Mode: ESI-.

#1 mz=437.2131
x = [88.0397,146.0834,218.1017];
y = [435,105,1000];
annotation = ["C3H6NO2-","","C9H16NO5-"]
Interpretation: Composition C18H33N2O10-; not identified further. Eluted at 274 s.

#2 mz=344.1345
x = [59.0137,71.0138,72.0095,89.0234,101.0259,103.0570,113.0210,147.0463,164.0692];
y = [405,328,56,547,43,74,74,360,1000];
annotation = ["C2H3O2-","C3H3O2-","C2H2NO2-","C3H5O3-","","","","",""]
Interpretation: Composition C15H22NO8-; not identified further. Eluted at 263 s.
Ranked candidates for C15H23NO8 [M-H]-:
- NC(Cc1ccccc1)C(=O)OC(O)C(O)C(O)C(O)C(O)CO: 0.34
- O=C(O)C(Cc1ccccc1)NC(O)C(O)C(O)C(O)C(O)CO: 0.08
- none of these: 0.58

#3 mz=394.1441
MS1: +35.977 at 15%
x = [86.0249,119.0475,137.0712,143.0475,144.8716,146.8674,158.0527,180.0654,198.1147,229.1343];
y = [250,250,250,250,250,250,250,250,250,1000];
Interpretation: Unknown. Eluted at 212 s.

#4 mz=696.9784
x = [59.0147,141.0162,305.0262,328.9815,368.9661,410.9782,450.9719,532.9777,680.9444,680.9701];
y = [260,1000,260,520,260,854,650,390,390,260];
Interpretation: No confident match or formula. Eluted at 323 s.

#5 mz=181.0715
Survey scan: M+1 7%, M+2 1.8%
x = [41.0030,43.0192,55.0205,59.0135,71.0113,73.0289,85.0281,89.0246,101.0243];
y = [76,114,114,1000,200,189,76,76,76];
annotation = ["C2HO-","C2H3O-","","C2H3O2-","","C3H5O2-","","C3H5O3- (C3H8O3 lost)","C4H5O3- (C2H8O3 lost)"]
Interpretation: Formula C6H14O6, ion [M-H]-. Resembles Mannitol (C(O)(CO)C(O)C(O)C(O)CO) but not peak for peak; possibly an isomer. Eluted at 336 s.

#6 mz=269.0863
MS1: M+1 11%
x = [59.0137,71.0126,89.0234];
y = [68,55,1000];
annotation = ["C2H3O2-","C3H3O2-","C3H5O3-"]
Interpretation: Composition C9H17O9-; not identified further. Eluted at 261 s.

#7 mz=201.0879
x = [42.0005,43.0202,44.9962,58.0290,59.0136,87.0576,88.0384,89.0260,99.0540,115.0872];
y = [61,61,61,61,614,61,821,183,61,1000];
annotation = ["","","","C2H4NO-","C2H3O2-","","","","","C5H11N2O- (C3H2O3 lost)"]
Interpretation: C8H13N2O4-; most likely C8H14N2O4 as [M-H]-. No structure assigned. Eluted at 263 s.
Ranked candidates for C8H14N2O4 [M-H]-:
- 2-[[(2S)-2-acetamidopropanoyl]amino]propanoic acid, CC(=O)NC(C)C(=O)NC(C)C(=O)O: 0.41
- 2-[acetyl-[(2S)-2-aminopropanoyl]amino]propanoic acid, CC(=O)N(C(=O)C(C)N)C(C)C(=O)O: 0.21
- none of these: 0.38

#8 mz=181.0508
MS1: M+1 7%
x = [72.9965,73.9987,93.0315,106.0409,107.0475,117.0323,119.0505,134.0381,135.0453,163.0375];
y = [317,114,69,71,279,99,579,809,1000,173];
annotation = ["","","","","","","C8H7O- (CH2O3 lost)","C8H6O2-•","C8H7O2- (CH2O2 lost)",""]
Interpretation: Neutral formula C9H10O4 ([M-H]-); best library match Hydroxyphenyllactic acid, SMILES O=C(O)C(O)Cc1ccc(O)cc1. Compound class: Phenylpropanoids and polyketides > Phenylpropanoic acids. Eluted at 222 s.

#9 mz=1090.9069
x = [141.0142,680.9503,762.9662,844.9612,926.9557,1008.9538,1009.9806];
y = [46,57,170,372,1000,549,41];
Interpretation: Not annotated. Eluted at 325 s.

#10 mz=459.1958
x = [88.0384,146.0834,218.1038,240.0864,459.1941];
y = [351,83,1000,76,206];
annotation = ["","","C9H16NO5-","","C18H32N2NaO10- (precursor)"]
Interpretation: Composition C18H32N2NaO10-; not identified further. Another ion of the same compound would help confirm this. Eluted at 274 s.

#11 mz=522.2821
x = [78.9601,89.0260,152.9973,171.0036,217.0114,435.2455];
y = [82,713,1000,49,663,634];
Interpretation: Level 3: C24H46NO9P | [M-H]- | LPS 18:1 or isomer. Class: lysophosphatidylserine. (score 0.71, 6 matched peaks). Eluted at 236 s.

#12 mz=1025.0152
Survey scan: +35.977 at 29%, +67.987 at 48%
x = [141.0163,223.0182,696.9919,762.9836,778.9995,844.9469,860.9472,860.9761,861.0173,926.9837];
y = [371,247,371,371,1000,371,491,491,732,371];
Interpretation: Unknown. Eluted at 326 s.

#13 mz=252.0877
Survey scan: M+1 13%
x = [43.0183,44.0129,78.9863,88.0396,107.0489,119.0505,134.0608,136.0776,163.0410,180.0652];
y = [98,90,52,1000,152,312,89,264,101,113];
annotation = ["","","","C3H6NO2-","","C8H7O-","C8H8NO-","C8H10NO-","","C9H10NO3- (C3H4O2 lost)"]
Interpretation: [M-H]- of N-Lactoyl-tyrosine (N-Lac-Tyr) (C12H15NO5); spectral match. CC(O)C(O)=NC(Cc1ccc(O)cc1)C(=O)O. Class: Organic acids and derivatives / Carboxylic acids and derivatives. Eluted at 231 s.

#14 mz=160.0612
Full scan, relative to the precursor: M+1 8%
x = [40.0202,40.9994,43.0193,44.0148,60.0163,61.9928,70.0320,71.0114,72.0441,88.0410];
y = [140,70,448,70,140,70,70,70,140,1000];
annotation = ["C2H2N-","","C2H3O-","CH2NO-","","","","","","C3H6NO2- (C3H4O2 lost)"]
Interpretation: Composition C6H10NO4-; not identified further. Likely class: Carboxylic acids and derivatives. Eluted at 232 s.

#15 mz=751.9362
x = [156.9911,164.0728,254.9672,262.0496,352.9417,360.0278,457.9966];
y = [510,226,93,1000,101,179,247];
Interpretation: Unknown. Eluted at 248 s.

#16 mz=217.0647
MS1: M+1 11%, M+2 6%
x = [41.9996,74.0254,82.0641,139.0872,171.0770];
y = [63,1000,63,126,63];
annotation = ["","C2H4NO2-","","C7H11N2O- (CH2O2S lost)","C7H11N2O3- (CH2S lost)"]
Interpretation: C8H13N2O3S-; most likely C8H14N2O3S as [M-H]-. No structure assigned. Likely class: Carboxylic acids and derivatives. Eluted at 215 s.
Ranked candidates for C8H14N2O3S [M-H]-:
- CC1(C)SCNC1C(=O)NCC(=O)O (in silico): 0.15
- none of these: 0.85

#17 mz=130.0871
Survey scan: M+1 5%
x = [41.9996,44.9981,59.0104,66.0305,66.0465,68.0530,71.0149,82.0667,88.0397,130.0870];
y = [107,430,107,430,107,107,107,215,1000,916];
annotation = ["","CHO2- (C5H11N lost)","","","","","","C5H8N- (CH4O2 lost)","C3H6NO2- (C3H6 lost)","C6H12NO2- (precursor)"]
Interpretation: Composition C6H12NO2-; not identified further. Likely class: Carboxylic acids and derivatives. Eluted at 255 s.

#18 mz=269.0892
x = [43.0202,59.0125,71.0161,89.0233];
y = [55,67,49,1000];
annotation = ["","","","C3H5O3-"]
Interpretation: Composition C9H17O9-; not identified further. Eluted at 257 s.
Ranked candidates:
- [(2S,3S,4R)-2,3,4,5-tetrahydroxypentyl] 2-hydroxypropanoate, CC(O)C(=O)OCC(O)C(O)C(O)CO as [M+HCOO]-: 0.16
- CC(O)C(=O)OC(O)C(O)C(O)C(O)C(O)CO as [M-H]-: 0.09
- none of these: 0.75

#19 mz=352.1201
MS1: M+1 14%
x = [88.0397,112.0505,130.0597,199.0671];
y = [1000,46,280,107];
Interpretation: Not annotated. Eluted at 334 s.

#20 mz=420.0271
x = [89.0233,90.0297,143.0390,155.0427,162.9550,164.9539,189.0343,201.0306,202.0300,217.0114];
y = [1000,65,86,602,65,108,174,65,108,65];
annotation = ["","","","","","C3FNO4S-•","","","",""]
Interpretation: Ion C18H9F3N3O4S-; neutral C18H10F3N3O4S, RDBE 14; structure open. Eluted at 234 s.

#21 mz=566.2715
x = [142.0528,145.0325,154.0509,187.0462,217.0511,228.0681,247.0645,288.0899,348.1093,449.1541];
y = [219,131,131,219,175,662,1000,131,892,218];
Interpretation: Not annotated. Eluted at 271 s.

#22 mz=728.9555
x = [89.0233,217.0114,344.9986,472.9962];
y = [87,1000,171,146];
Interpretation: No annotation. Eluted at 235 s.

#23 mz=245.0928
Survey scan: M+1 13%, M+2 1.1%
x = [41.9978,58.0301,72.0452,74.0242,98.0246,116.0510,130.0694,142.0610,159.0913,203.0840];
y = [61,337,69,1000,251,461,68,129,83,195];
annotation = ["","C2H4NO-","C3H6NO-","C2H4NO2- glycinate","C4H4NO2-","C8H6N- from *c1c[nH]c2ccccc12","","","",""]
Interpretation: N-Acetyltryptophan, C13H14N2O3, [M-H]-, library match (level 2). SMILES CC(=O)NC(Cc1c[nH]c2ccccc12)C(=O)O. Belongs to Carboxylic acids and derivatives. Eluted at 212 s.

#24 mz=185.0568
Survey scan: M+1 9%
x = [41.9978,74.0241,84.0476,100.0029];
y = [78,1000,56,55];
annotation = ["CNO-","C2H4NO2-","","C3H2NO3- (C4H7NO lost)"]
Interpretation: C7H9N2O4-; most likely C7H10N2O4 as [M-H]-. No structure assigned. Likely class: Carboxylic acids and derivatives. Eluted at 230 s.

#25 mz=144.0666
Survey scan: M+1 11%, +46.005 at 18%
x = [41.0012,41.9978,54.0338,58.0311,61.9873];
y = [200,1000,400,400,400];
annotation = ["","CNO-","C3H4N- (C3H6O3 lost)","",""]
Interpretation: Composition C6H10NO3-; not identified further. Eluted at 282 s.

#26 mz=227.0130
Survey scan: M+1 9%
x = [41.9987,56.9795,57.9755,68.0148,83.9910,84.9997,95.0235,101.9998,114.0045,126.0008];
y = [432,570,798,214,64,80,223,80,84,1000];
annotation = ["CNO-","C2HS-","CNS-","C3H2NO-","C3H2NS-","","","","","C5H4NOS-"]
Interpretation: C8H7N2O4S-; most likely C8H8N2O4S as [M-H]-. No structure assigned. Likely class: Carboxylic acids and derivatives. Eluted at 205 s.

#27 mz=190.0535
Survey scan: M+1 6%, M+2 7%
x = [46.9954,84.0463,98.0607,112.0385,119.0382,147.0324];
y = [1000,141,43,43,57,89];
annotation = ["CH3S-","C4H6NO-","C5H8NO- (C2H4O2S lost)","","",""]
Interpretation: C7H13NO3S, seen as [M-H]-. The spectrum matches N-acetyl-dl-methionine, CSCCC(NC(C)=O)C(=O)O (MSI level 2). Eluted at 228 s.

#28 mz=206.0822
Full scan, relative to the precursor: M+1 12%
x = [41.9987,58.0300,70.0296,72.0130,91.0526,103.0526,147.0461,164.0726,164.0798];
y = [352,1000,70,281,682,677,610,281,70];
annotation = ["CNO- cyanate","C2H4NO-","C3H4NO-","","","","","",""]
Interpretation: Level 2: N-acetylphenylalanine | C11H13NO3 | [M-H]- | CC(=O)NC(Cc1ccccc1)C(=O)O. Belongs to Organic acids and derivatives / Carboxylic acids and derivatives. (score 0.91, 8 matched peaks). Eluted at 203 s.

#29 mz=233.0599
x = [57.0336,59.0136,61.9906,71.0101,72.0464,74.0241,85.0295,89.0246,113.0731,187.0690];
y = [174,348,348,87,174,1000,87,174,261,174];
annotation = ["C3H5O-","C2H3O2-","","","C3H6NO-","C2H4NO2-","C4H5O2-","C3H5O3-","",""]
Interpretation: Composition C8H13N2O4S-; not identified further. Eluted at 260 s.

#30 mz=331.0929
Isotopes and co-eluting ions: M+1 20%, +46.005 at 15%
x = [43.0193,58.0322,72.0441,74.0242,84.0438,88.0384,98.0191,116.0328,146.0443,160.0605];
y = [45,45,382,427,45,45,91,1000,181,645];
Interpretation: Unknown. Eluted at 276 s.

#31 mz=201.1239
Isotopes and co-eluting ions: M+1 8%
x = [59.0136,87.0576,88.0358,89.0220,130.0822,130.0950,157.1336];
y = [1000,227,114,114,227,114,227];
annotation = ["C2H3O2-","","","","","","C8H17N2O- (CO2 lost)"]
Interpretation: Composition C9H17N2O3-; not identified further. Eluted at 269 s.

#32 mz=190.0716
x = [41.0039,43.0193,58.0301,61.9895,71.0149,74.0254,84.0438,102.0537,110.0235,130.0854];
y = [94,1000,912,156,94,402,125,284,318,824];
annotation = ["C2HO-","C2H3O-","C2H4NO-","","","C2H4NO2-","","","C5H4NO2- (C2H8O3 lost)",""]
Interpretation: Composition C7H12NO5-; not identified further. Likely class: Carboxylic acids and derivatives. Eluted at 259 s.

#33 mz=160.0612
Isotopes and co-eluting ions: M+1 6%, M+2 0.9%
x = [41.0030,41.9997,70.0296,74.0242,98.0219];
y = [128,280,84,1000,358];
annotation = ["C2HO-","","C3H4NO- (C3H6O3 lost)","C2H4NO2- glycinate",""]
Interpretation: C6H11NO4, [M-H]-, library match (level 2). SMILES CC(=O)NC(C(=O)O)C(C)O Co-elutes with scan 30, which gives this ion as a fragment: possibly formed in the source. Eluted at 278 s.

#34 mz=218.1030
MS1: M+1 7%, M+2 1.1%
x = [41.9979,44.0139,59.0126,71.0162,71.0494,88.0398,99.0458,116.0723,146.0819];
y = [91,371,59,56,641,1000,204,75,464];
annotation = ["CNO- cyanate","CH2NO-","C2H3O2- acetate or sugar cross-ring ion","","C4H7O- from *C(C)(C)CO","C3H6NO2-","C5H7O2-","C5H10NO2-","C6H12NO3- from *NC(=O)C(O)C(C)(C)CO"]
Interpretation: C9H17NO5, seen as [M-H]-. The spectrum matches pantothenic acid, CC(C)(CO)C(O)C(=O)NCCC(=O)O (MSI level 2). Compound class: Organic oxygen compounds / Organooxygen compounds. Eluted at 275 s.

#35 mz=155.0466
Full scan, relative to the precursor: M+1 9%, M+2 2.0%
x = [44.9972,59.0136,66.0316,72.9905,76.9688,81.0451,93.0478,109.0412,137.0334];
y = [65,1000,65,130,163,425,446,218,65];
annotation = ["CHO2-","C2H3O2- (C4H4N2O lost)","","","","C4H5N2- (C2H2O3 lost)","","C5H5N2O- (CH2O2 lost)",""]
Interpretation: Composition C6H7N2O3-; not identified further. Likely class: Azoles. Eluted at 340 s.

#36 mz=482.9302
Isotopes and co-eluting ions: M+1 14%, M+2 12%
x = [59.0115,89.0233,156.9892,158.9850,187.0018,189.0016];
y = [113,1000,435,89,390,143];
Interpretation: Not annotated. Eluted at 240 s.

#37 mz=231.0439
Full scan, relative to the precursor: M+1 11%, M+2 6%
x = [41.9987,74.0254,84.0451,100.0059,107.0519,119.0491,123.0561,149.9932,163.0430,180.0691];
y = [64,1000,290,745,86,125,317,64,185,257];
annotation = ["CNO-","C2H4NO2-","C4H6NO-","","","C8H7O-","C6H7N2O-","","C6H11O3S- (C2N2O lost)",""]
Interpretation: C8H11N2O4S-; most likely C8H12N2O4S as [M-H]-. No structure assigned. Likely class: Carboxylic acids and derivatives. Eluted at 232 s.

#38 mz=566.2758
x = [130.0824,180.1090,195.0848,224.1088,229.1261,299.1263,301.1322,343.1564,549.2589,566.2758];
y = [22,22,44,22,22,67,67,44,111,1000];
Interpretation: No confident match or formula. Eluted at 272 s.

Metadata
Organism or sample type: Homo sapiens
Mass spectrometer: ABI Sciex 6600 TripleTOF
Genotype: circLARP2 knockout
Strain: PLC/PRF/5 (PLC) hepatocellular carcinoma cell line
Material: Cultured cells
Run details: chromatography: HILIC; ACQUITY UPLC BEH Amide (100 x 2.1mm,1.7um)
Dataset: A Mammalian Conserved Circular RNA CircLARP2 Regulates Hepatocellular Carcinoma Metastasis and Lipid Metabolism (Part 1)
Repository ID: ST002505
